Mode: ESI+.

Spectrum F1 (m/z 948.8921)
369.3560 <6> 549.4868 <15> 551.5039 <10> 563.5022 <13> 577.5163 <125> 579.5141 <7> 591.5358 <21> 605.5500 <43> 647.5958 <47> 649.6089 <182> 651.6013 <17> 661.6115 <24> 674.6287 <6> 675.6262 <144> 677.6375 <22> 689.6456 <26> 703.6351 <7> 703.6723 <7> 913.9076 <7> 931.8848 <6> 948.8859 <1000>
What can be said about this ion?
Lipid: TG 57:1 (C60H114O6, [M+NH4]+). Observed at 11.4 min.
Assigned peaks: 948.8859 C60H118NO6+ (precursor); 689.6456 C45H85O4+; 675.6262 C44H83O4+; 661.6115 C43H81O4+; 649.6089 C42H81O4+; 647.5958 C42H79O4+; 605.5500 C39H73O4+; 591.5358 C38H71O4+; 577.5163 C37H69O4+; 563.5022 C36H67O4+; 551.5039 C35H67O4+; 549.4868 C35H65O4+

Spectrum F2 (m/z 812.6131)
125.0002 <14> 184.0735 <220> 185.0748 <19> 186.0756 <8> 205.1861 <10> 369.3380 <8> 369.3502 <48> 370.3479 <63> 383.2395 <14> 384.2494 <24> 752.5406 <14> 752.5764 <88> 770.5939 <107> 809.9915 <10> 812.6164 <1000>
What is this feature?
Level 3: PC 38:3 | C46H86NO8P | [M+H]+. Observed at 11.3 min.
Assigned peaks: 812.6164 C46H87NO8P+ (precursor); 384.2494 C17H39NO6P+; 370.3479 C26H44N+; 369.3502 C27H45+; 184.0735 C5H15NO4P+; 125.0002 C2H6O4P+

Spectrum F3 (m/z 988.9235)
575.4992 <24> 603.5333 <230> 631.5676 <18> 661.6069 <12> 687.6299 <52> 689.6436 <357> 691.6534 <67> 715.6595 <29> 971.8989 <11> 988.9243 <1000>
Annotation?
[M+NH4]+ of TG 60:2, C63H118O6 (rule-based lipid annotation). Sum composition; the individual chains are not resolved. Observed at 11.6 min.
Assigned peaks: 988.9243 C63H122NO6+ (precursor); 715.6595 C47H87O4+; 689.6436 C45H85O4+; 687.6299 C45H83O4+; 631.5676 C41H75O4+; 603.5333 C39H71O4+; 575.4992 C37H67O4+

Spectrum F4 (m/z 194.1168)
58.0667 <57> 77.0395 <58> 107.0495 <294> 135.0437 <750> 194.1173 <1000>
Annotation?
Composition C11H16NO2+; not identified further. Observed at 17.8 min.
Assigned peaks: 194.1173 C11H16NO2+ (precursor); 135.0437 C8H7O2+ (loss of C3H9N); 107.0495 C7H7O+ (loss of C4H9NO); 77.0395 C6H5+ (loss of C5H11NO2)

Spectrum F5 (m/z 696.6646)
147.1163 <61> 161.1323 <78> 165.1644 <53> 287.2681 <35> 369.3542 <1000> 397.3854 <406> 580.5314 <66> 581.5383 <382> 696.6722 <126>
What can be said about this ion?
CE 20:1, C47H82O2, [M+NH4]+; cholesteryl ester by its class-specific fragments. Observed at 11.3 min.
Assigned peaks: 696.6722 C47H86NO2+ (precursor); 165.1644 C12H21+; 161.1323 C12H17+; 147.1163 C11H15+

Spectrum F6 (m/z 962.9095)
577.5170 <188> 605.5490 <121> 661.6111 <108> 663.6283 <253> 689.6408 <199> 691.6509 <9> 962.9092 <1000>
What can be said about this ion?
Level 3: TG 58:1 | C61H116O6 | [M+NH4]+. Observed at 11.6 min.
Assigned peaks: 962.9092 C61H120NO6+ (precursor); 689.6408 C45H85O4+; 663.6283 C43H83O4+; 661.6111 C43H81O4+; 605.5490 C39H73O4+; 577.5170 C37H69O4+

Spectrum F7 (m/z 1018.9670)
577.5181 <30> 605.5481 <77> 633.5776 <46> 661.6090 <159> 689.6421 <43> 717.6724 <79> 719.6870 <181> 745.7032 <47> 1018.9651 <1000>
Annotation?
[M+NH4]+ of TG 62:1, C65H124O6 (rule-based lipid annotation). Only the total of carbons and double bonds is known. Observed at 12.2 min.
Assigned peaks: 1018.9651 C65H128NO6+ (precursor); 745.7032 C49H93O4+; 719.6870 C47H91O4+; 717.6724 C47H89O4+; 689.6421 C45H85O4+; 661.6090 C43H81O4+; 633.5776 C41H77O4+; 605.5481 C39H73O4+; 577.5181 C37H69O4+

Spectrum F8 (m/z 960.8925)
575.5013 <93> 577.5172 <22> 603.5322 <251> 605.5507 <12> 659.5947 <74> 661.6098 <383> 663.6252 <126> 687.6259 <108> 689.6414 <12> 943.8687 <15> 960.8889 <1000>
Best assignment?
triacylglycerol; TG 58:2; C61H114O6; [M+NH4]+. Observed at 11.3 min.
Assigned peaks: 960.8889 C61H118NO6+ (precursor); 687.6259 C45H83O4+; 663.6252 C43H83O4+; 661.6098 C43H81O4+; 659.5947 C43H79O4+; 603.5322 C39H71O4+; 577.5172 C37H69O4+; 575.5013 C37H67O4+

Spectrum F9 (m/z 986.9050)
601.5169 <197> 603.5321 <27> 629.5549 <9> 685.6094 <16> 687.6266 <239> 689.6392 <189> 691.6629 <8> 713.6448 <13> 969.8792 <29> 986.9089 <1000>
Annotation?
triacylglycerol; TG 60:3; C63H116O6; [M+NH4]+. Observed at 11.4 min.
Assigned peaks: 986.9089 C63H120NO6+ (precursor); 969.8792 C63H117O6+ (loss of NH3); 713.6448 C47H85O4+; 689.6392 C45H85O4+; 687.6266 C45H83O4+; 685.6094 C45H81O4+; 603.5321 C39H71O4+; 601.5169 C39H69O4+

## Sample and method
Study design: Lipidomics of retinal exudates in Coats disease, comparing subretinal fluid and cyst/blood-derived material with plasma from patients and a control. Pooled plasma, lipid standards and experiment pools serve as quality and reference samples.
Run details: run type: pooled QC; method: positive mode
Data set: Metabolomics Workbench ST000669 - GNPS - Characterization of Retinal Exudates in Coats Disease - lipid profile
